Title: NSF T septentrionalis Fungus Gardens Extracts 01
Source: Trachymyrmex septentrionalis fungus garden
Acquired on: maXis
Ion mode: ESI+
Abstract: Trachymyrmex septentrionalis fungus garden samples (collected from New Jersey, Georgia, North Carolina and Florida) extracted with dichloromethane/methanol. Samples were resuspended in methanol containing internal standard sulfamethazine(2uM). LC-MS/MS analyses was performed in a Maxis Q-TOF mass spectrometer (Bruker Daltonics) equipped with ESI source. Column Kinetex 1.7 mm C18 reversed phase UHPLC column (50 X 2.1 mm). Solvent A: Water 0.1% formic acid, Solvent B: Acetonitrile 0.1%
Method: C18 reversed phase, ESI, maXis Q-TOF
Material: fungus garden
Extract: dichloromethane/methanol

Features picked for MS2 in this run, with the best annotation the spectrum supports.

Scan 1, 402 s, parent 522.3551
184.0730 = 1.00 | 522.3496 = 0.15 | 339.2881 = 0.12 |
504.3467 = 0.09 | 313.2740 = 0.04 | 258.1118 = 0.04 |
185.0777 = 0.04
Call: Composition C26H53NO7P+; not identified further.
Peak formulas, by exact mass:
  184.0730 = C5H15NO4P+
  313.2740 = C19H37O3+
  339.2881 = C21H39O3+ (C5H14NO4P lost)
  504.3467 = C26H51NO6P+ (H2O lost)
  522.3496 = C26H53NO7P+ (precursor)

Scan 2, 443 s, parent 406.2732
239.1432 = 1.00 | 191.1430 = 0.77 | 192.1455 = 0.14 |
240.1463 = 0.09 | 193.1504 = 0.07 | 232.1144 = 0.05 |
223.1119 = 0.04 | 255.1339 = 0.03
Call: C27H36NO2+; most likely C27H32O2 as [M+NH4]+. No structure assigned.
Peak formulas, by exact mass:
  191.1430 = C13H19O+
  223.1119 = C16H15O+ (C11H21NO lost)
  239.1432 = C17H19O+ (C10H17NO lost)

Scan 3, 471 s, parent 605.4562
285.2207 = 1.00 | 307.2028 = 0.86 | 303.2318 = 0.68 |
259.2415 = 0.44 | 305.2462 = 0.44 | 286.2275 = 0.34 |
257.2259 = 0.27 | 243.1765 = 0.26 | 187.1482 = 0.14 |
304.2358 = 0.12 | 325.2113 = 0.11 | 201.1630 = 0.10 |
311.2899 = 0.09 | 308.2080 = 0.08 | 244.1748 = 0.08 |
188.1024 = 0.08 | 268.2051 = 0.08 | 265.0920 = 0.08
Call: Composition C40H61O4+; not identified further.
Peak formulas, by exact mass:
  187.1482 = C14H19+
  201.1630 = C15H21+
  257.2259 = C19H29+
  259.2415 = C19H31+
  285.2207 = C20H29O+
  286.2275 = C20H30O+•
  303.2318 = C20H31O2+
  305.2462 = C20H33O2+

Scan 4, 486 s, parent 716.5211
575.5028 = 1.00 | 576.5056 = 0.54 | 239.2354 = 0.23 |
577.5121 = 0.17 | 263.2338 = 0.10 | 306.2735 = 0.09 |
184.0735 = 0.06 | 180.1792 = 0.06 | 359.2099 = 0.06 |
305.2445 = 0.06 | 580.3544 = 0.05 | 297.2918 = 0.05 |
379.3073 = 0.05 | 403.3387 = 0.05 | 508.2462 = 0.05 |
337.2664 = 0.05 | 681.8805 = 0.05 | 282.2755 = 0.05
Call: Composition C39H75NO8P+; not identified further. Class: Glycerophospholipids.
Peak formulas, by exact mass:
  184.0735 = C5H15NO4P+
  575.5028 = C37H67O4+ (C2H8NO4P lost)

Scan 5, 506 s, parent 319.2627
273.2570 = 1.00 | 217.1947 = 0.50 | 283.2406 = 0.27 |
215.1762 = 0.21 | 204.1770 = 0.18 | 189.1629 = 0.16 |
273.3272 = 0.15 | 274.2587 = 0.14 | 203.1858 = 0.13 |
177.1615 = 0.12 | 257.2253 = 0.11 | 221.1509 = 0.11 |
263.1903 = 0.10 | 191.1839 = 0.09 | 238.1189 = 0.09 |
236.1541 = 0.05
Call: Composition C21H35O2+; not identified further.
Possible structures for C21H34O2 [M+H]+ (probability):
  CC(C)C1CC23CCC4C(C)(C(=O)O)CCCC4(C)C2CC1C3: 0.14
  something else: 0.86
Peak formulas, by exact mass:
  189.1629 = C14H21+ (C7H14O2 lost)
  217.1947 = C16H25+ (C5H10O2 lost)
  257.2253 = C19H29+ (C2H6O2 lost)
  273.2570 = C20H33+ (CH2O2 lost)
  283.2406 = C21H31+ (2 H2O lost)

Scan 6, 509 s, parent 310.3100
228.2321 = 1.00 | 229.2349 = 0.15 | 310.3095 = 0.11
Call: C20H40NO+; most likely C20H39NO as [M+H]+. No structure assigned.
Possible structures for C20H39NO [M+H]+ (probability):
  N-cyclohexyltetradecanamide, CCCCCCCCCCCCCC(=O)NC1CCCCC1: 0.46
  something else: 0.54
Peak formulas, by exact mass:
  228.2321 = C14H30NO+ (C6H10 lost)
  310.3095 = C20H40NO+ (precursor)

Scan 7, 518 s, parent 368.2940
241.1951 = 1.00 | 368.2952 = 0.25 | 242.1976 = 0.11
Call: Composition C25H38NO+; not identified further.
Peak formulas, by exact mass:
  241.1951 = C18H25+ (C7H13NO lost)
  368.2952 = C25H38NO+ (precursor)

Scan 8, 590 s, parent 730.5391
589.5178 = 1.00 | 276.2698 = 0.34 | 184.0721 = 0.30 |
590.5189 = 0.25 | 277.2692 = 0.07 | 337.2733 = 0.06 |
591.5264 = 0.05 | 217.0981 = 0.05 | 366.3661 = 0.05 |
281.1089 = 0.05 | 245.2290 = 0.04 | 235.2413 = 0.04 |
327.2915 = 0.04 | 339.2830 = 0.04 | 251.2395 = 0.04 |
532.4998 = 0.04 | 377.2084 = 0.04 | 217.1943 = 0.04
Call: Composition C40H77NO8P+; not identified further.
Peak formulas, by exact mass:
  184.0721 = C9H12O4+•
  217.0981 = C10H18O3P+
  235.2413 = C17H31+
  337.2733 = C21H37O3+
  589.5178 = C38H69O4+ (C2H8NO4P lost)

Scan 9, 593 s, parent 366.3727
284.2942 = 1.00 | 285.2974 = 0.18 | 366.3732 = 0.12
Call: C24H48NO+; most likely C24H47NO as [M+H]+. No structure assigned.
Possible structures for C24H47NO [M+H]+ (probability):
  N-cyclohexyloctadecanamide, CCCCCCCCCCCCCCCCCC(=O)NC1CCCCC1: 0.29
  something else: 0.71
Peak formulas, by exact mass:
  284.2942 = C18H38NO+ (C6H10 lost)
  366.3732 = C24H48NO+ (precursor)

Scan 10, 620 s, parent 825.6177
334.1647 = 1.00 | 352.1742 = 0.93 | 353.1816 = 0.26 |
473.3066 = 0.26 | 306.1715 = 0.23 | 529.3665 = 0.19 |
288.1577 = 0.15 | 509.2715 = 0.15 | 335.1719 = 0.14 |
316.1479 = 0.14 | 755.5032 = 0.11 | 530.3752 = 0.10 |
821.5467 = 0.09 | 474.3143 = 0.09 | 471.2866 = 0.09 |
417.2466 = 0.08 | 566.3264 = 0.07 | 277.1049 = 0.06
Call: No confident match or formula.

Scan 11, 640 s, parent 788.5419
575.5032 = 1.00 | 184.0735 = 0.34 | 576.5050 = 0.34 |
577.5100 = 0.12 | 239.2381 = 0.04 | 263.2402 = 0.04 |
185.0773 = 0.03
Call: [M+H]+ of PS 36:2, C42H78NO10P.
Peak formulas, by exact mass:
  184.0735 = C5H15NO4P+
  575.5032 = C37H67O4+
